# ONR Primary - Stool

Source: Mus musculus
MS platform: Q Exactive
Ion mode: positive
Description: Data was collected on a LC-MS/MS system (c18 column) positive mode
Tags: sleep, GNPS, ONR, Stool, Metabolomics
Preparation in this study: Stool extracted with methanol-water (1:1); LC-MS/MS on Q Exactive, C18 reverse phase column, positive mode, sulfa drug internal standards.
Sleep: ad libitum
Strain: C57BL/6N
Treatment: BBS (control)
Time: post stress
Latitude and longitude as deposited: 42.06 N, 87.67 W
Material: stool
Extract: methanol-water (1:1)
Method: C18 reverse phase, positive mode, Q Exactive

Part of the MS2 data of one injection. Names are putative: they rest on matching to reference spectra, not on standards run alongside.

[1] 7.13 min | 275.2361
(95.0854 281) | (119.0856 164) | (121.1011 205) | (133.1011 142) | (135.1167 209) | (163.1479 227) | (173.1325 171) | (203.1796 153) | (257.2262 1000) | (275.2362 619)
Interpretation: The ion is C19H31O+.
Annotated peaks: 275.2362 precursor; 257.2262 C19H29+ (loss of H2O); 203.1796 C15H23+ (loss of C4H8O); 173.1325 C13H17+; 163.1479 C12H19+; 135.1167 C10H15+; 133.1011 C10H13+; 121.1011 C9H13+; 119.0856 C9H11+; 95.0854 C7H11+

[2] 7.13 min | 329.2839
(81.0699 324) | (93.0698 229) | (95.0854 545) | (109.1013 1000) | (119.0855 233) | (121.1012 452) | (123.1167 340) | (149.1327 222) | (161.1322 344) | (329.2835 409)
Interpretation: The ion is C23H37O+.
Annotated peaks: 329.2835 precursor; 161.1322 C12H17+; 149.1327 C11H17+; 123.1167 C9H15+; 121.1012 C9H13+; 119.0855 C9H11+; 109.1013 C8H13+; 95.0854 C7H11+; 93.0698 C7H9+; 81.0699 C6H9+

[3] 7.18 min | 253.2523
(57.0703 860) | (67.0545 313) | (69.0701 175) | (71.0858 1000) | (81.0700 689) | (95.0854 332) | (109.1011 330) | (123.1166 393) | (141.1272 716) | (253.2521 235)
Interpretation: The ion is C17H33O+. Class: Fatty Acyls.
Annotated peaks: 253.2521 precursor; 141.1272 C9H17O+; 123.1166 C9H15+; 109.1011 C8H13+; 95.0854 C7H11+; 81.0700 C6H9+; 71.0858 C5H11+; 69.0701 C5H9+; 67.0545 C5H7+; 57.0703 C4H9+

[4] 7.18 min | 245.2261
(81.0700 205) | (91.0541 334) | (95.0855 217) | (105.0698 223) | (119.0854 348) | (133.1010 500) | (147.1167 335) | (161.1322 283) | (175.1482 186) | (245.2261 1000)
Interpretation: The ion is C18H29+.
Annotated peaks: 245.2261 precursor; 175.1482 C13H19+ (loss of C5H10); 161.1322 C12H17+ (loss of C6H12); 147.1167 C11H15+ (loss of C7H14); 133.1010 C10H13+; 119.0854 C9H11+; 105.0698 C8H9+; 95.0855 C7H11+; 91.0541 C7H7+; 81.0700 C6H9+

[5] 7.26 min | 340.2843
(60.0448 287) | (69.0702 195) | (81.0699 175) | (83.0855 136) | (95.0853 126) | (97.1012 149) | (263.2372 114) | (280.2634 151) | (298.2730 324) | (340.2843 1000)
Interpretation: Likely formula C20H37NO3 ([M+H]+, ion C20H38NO3+). Class: Fatty Acyls.
Annotated peaks: 340.2843 precursor; 298.2730 C18H36NO2+ (loss of C2H2O); 280.2634 C18H34NO+ (loss of C2H4O2); 263.2372 C18H31O+ (loss of C2H7NO2); 97.1012 C7H13+; 95.0853 C7H11+; 83.0855 C6H11+; 81.0699 C6H9+; 69.0702 C5H9+; 60.0448 C2H6NO+

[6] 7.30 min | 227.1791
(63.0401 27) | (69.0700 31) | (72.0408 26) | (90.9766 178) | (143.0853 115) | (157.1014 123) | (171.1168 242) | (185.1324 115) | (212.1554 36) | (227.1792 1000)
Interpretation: The ion is C17H23+.
Annotated peaks: 227.1792 precursor; 212.1554 C16H20+•; 185.1324 C14H17+ (loss of C3H6); 171.1168 C13H15+ (loss of C4H8); 157.1014 C12H13+ (loss of C5H10); 143.0853 C11H11+ (loss of C6H12); 69.0700 C5H9+

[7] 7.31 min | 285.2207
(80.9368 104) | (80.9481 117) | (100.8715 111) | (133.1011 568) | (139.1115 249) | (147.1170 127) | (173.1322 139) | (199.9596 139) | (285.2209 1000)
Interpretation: Likely formula C20H28O ([M+H]+, ion C20H29O+). Class: Prenol lipids.
Chance of each structure for C20H28O [M+H]+: 3,4-didehydro retinol, CC(C=CC1=C(C)C=CCC1(C)C)=CC=CC(C)=CCO: 46%; COC1=CC2=CCC3C4CCC=C4CCC3C2(C)CC1C: 9%; other: 45%
Annotated peaks: 285.2209 precursor; 173.1322 C13H17+; 147.1170 C11H15+; 139.1115 C9H15O+; 133.1011 C10H13+

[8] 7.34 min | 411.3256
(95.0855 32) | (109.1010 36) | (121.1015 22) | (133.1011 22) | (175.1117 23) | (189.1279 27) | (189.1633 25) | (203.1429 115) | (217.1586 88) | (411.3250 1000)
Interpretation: The ion is C28H43O2+.
Annotated peaks: 411.3250 precursor; 217.1586 C15H21O+; 203.1429 C14H19O+; 189.1633 C14H21+; 189.1279 C13H17O+; 175.1117 C12H15O+; 133.1011 C10H13+; 121.1015 C9H13+; 109.1010 C8H13+; 95.0855 C7H11+

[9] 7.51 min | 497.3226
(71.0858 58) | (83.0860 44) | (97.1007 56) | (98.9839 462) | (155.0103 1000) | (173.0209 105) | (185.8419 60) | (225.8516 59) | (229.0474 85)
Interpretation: Lipid LPG O-18:1 (C24H49O8P, [M+H]+); chains and positions are not fixed.
Annotated peaks: 229.0474 C6H14O7P+; 173.0209 C3H10O6P+; 155.0103 C3H8O5P+; 98.9839 H4O4P+; 97.1007 C7H13+; 83.0860 C6H11+; 71.0858 C5H11+

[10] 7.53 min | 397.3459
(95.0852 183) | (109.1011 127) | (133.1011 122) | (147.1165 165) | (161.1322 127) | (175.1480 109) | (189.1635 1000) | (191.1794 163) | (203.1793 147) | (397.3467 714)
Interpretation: The ion is C28H45O+.
Annotated peaks: 397.3467 precursor; 203.1793 C15H23+; 191.1794 C14H23+; 189.1635 C14H21+; 175.1480 C13H19+; 161.1322 C12H17+; 147.1165 C11H15+; 133.1011 C10H13+; 109.1011 C8H13+; 95.0852 C7H11+

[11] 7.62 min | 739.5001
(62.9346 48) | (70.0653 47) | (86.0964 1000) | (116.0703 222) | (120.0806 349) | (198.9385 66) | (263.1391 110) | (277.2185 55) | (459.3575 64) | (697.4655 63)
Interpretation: Likely formula C42H66N4O7 ([M+H]+, ion C42H67N4O7+). Class: Carboxylic acids and derivatives.
Chance of each structure for C42H66N4O7 [M+H]+: CCCCCC=CCC=CCCCCCCCC(=O)NC(C(=O)NC(C(=O)NC(Cc1ccccc1)C(=O)N1CCCC1C(=O)O)C(C)CC)C(C)O (in silico): 18%; other: 82%
Annotated peaks: 459.3575 C28H47N2O3+; 263.1391 C14H19N2O3+; 120.0806 C8H10N+; 116.0703 C5H10NO2+; 86.0964 C5H12N+; 70.0653 C4H8N+

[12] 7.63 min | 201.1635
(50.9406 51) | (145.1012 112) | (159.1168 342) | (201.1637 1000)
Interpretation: The ion is C15H21+.
Annotated peaks: 201.1637 precursor; 159.1168 C12H15+ (loss of C3H6); 145.1012 C11H13+ (loss of C4H8)

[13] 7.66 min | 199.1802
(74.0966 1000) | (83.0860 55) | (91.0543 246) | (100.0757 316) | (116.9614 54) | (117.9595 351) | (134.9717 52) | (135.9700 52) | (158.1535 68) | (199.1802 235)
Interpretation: Likely formula C11H22N2O ([M+H]+, ion C11H23N2O+).
Chance of each structure for C11H22N2O [M+H]+: 3-cyclohexyl-1,1-diethylurea, CCN(CC)C(=O)NC1CCCCC1: 38%; other: 62%
Annotated peaks: 199.1802 precursor; 158.1535 C9H20NO+ (loss of C2H3N); 100.0757 C5H10NO+ (loss of C6H13N); 91.0543 C7H7+; 83.0860 C6H11+; 74.0966 C4H12N+

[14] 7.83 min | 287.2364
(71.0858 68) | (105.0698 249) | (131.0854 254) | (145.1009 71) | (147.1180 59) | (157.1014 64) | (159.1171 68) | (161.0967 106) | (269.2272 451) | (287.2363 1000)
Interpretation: The ion is C20H31O+. Class: Fatty Acyls.
Annotated peaks: 287.2363 precursor; 269.2272 C20H29+ (loss of H2O); 161.0967 C11H13O+; 159.1171 C12H15+; 157.1014 C12H13+; 145.1009 C11H13+; 131.0854 C10H11+; 105.0698 C8H9+; 71.0858 C5H11+

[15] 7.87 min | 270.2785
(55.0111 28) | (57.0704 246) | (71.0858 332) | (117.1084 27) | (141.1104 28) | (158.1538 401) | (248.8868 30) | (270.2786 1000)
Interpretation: Likely formula C17H35NO ([M+H]+, ion C17H36NO+).
Chance of each structure for C17H35NO [M+H]+: N,N-bis(2-ethylhexyl)formamide, CCCCC(CC)CN(C=O)CC(CC)CCCC: 28%; N,N-dioctylformamide, CCCCCCCCN(C=O)CCCCCCCC: 6%; N-octylnonanamide, CCCCCCCCNC(=O)CCCCCCCC: 4%; other: 62%
Annotated peaks: 270.2786 precursor; 158.1538 C9H20NO+; 71.0858 C5H11+; 57.0704 C4H9+

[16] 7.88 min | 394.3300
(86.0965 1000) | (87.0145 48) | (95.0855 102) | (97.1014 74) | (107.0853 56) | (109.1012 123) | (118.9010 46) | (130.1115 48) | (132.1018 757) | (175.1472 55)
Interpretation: [M+H]+ of FA 18:2 amide of leucine, C24H43NO3; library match, given at the level the spectrum supports. The chain is known only by its carbons and double bonds.
Annotated peaks: 175.1472 C13H19+; 132.1018 C6H14NO2+; 109.1012 C8H13+; 107.0853 C8H11+; 97.1014 C7H13+; 95.0855 C7H11+; 86.0965 C5H12N+

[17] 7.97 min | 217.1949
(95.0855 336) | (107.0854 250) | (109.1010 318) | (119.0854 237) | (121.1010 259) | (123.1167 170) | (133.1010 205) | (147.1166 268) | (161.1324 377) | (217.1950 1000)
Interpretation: The ion is C16H25+.
Annotated peaks: 217.1950 precursor; 161.1324 C12H17+ (loss of C4H8); 147.1166 C11H15+ (loss of C5H10); 133.1010 C10H13+ (loss of C6H12); 123.1167 C9H15+ (loss of C7H10); 121.1010 C9H13+ (loss of C7H12); 119.0854 C9H11+ (loss of C7H14); 109.1010 C8H13+; 107.0854 C8H11+; 95.0855 C7H11+

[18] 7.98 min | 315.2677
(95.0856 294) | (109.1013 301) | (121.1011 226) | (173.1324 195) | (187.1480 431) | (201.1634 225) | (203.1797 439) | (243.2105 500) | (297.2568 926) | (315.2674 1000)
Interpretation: The ion is C22H35O+. Class: Steroids and steroid derivatives.
Annotated peaks: 315.2674 precursor; 297.2568 C22H33+ (loss of H2O); 243.2105 C18H27+ (loss of C4H8O); 203.1797 C15H23+; 201.1634 C15H21+; 187.1480 C14H19+; 173.1324 C13H17+; 121.1011 C9H13+; 109.1013 C8H13+; 95.0856 C7H11+

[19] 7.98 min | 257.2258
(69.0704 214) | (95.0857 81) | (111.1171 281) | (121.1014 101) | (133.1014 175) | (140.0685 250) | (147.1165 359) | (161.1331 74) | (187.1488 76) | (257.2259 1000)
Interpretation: The ion is C19H29+.
Annotated peaks: 257.2259 precursor; 187.1488 C14H19+ (loss of C5H10); 161.1331 C12H17+ (loss of C7H12); 147.1165 C11H15+; 133.1014 C10H13+; 121.1014 C9H13+; 111.1171 C8H15+; 95.0857 C7H11+; 69.0704 C5H9+

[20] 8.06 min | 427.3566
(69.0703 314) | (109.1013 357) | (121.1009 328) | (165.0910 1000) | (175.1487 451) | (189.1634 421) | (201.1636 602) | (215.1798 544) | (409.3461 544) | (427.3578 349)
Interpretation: The ion is C29H47O2+.
Annotated peaks: 427.3578 precursor; 409.3461 C29H45O+ (loss of H2O); 215.1798 C16H23+; 201.1636 C15H21+; 189.1634 C14H21+; 175.1487 C13H19+; 165.0910 C10H13O2+; 121.1009 C9H13+; 109.1013 C8H13+; 69.0703 C5H9+

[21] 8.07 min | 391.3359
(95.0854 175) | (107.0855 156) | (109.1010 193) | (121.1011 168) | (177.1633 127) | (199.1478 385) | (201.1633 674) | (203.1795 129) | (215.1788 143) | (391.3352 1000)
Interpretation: The ion is C29H43+. This ion alone may not settle the call.
Annotated peaks: 391.3352 precursor; 215.1788 C16H23+; 203.1795 C15H23+; 201.1633 C15H21+; 199.1478 C15H19+; 177.1633 C13H21+; 121.1011 C9H13+; 109.1010 C8H13+; 107.0855 C8H11+; 95.0854 C7H11+

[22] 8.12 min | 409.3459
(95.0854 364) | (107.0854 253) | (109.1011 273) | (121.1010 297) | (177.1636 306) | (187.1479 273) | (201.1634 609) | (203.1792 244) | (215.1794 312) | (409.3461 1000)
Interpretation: The ion is C29H45O+.
Annotated peaks: 409.3461 precursor; 215.1794 C16H23+; 203.1792 C15H23+; 201.1634 C15H21+; 187.1479 C14H19+; 177.1636 C13H21+; 121.1010 C9H13+; 109.1011 C8H13+; 107.0854 C8H11+; 95.0854 C7H11+

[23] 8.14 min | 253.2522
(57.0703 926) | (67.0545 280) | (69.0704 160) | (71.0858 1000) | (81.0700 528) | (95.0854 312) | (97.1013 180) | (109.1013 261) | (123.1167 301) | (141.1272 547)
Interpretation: The ion is C17H33O+.
Annotated peaks: 141.1272 C9H17O+; 123.1167 C9H15+; 109.1013 C8H13+; 97.1013 C7H13+; 95.0854 C7H11+; 81.0700 C6H9+; 71.0858 C5H11+; 69.0704 C5H9+; 67.0545 C5H7+; 57.0703 C4H9+

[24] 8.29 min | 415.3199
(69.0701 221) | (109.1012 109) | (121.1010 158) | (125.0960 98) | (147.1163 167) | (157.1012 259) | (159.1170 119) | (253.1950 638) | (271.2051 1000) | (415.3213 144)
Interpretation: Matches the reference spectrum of diosgenin. Formula C27H42O3, ion [M+H]+, structure CC1CCC2(OC1)OC1CC3C4CC=C5CC(O)CCC5(C)C4CCC3(C)C1C2C.
Annotated peaks: 415.3213 precursor; 271.2051 C19H27O+; 253.1950 C19H25+; 159.1170 C12H15+; 157.1012 C12H13+; 147.1163 C11H15+; 121.1010 C9H13+; 109.1012 C8H13+; 69.0701 C5H9+

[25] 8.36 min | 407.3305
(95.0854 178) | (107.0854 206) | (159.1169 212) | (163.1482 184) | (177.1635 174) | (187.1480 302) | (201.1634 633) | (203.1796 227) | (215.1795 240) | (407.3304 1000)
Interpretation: The ion is C29H43O+.
Annotated peaks: 407.3304 precursor; 215.1795 C16H23+; 203.1796 C15H23+; 201.1634 C15H21+; 187.1480 C14H19+; 177.1635 C13H21+; 163.1482 C12H19+; 159.1169 C12H15+; 107.0854 C8H11+; 95.0854 C7H11+

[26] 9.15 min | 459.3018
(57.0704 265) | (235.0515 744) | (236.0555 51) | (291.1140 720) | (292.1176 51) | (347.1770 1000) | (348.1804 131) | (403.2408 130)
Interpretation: Likely formula C28H43O3P ([M+H]+, ion C28H44O3P+).
Chance of each structure for C28H43O3P [M+H]+: bis(2,4-ditert-butylphenyl) hydrogen phosphite, CC(C)(C)c1ccc(OP(O)Oc2ccc(C(C)(C)C)cc2C(C)(C)C)c(C(C)(C)C)c1: 49%; bis(3,5-ditert-butylphenyl) hydrogen phosphite, CC(C)(C)c1cc(OP(O)Oc2cc(C(C)(C)C)cc(C(C)(C)C)c2)cc(C(C)(C)C)c1: 3%; bis(3,4-ditert-butylphenyl) hydrogen phosphite, CC(C)(C)c1ccc(OP(O)Oc2ccc(C(C)(C)C)c(C(C)(C)C)c2)cc1C(C)(C)C: 3%; other: 45%
Annotated peaks: 403.2408 C24H36O3P+ (loss of C4H8); 347.1770 C20H28O3P+; 291.1140 C16H20O3P+; 235.0515 C12H12O3P+; 57.0704 C4H9+

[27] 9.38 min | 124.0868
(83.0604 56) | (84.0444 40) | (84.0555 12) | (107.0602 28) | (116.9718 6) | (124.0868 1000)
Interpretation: The ion is C6H10N3+.
Annotated peaks: 124.0868 precursor; 107.0602 C6H7N2+ (loss of NH3); 84.0555 C3H6N3+ (loss of C3H4); 83.0604 C4H7N2+ (loss of C2H3N)

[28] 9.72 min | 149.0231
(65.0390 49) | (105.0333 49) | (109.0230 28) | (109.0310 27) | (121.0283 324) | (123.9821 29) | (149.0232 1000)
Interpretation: The ion is C8H5O3+.
Annotated peaks: 149.0232 precursor; 121.0283 C7H5O2+ (loss of CO); 105.0333 C7H5O+ (loss of CO2); 65.0390 C5H5+ (loss of C3O3)

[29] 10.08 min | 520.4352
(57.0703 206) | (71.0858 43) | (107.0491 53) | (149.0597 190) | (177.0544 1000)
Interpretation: Likely formula C32H54O4 ([M+NH4]+, ion C32H58NO4+).
Annotated peaks: 177.0544 C10H9O3+; 149.0597 C9H9O2+; 107.0491 C7H7O+; 71.0858 C5H11+; 57.0703 C4H9+

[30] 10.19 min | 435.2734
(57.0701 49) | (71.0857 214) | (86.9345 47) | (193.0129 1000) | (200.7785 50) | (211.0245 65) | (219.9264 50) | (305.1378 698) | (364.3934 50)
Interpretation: Likely formula C25H38O6 ([M+H]+, ion C25H39O6+).
Chance of each structure for C25H38O6 [M+H]+: 2,5-bis(2-ethylhexoxycarbonyl)benzoic acid, CCCCC(CC)COC(=O)c1ccc(C(=O)OCC(CC)CCCC)c(C(=O)O)c1: 10%; 2,4-Di-(2-ethylhexyl) trimellitate, CCCCC(CC)COC(=O)c1ccc(C(=O)O)c(C(=O)OCC(CC)CCCC)c1: 6%; 3,4-bis(2-ethylhexoxycarbonyl)benzoic acid, CCCCC(CC)COC(=O)c1ccc(C(=O)O)cc1C(=O)OCC(CC)CCCC: 6%; 2,5-bis(octoxycarbonyl)benzoic acid, CCCCCCCCOC(=O)c1ccc(C(=O)OCCCCCCCC)c(C(=O)O)c1: 4%; other: 74%
Annotated peaks: 305.1378 C17H21O5+; 211.0245 C9H7O6+; 193.0129 C9H5O5+; 71.0857 C5H11+; 57.0701 C4H9+
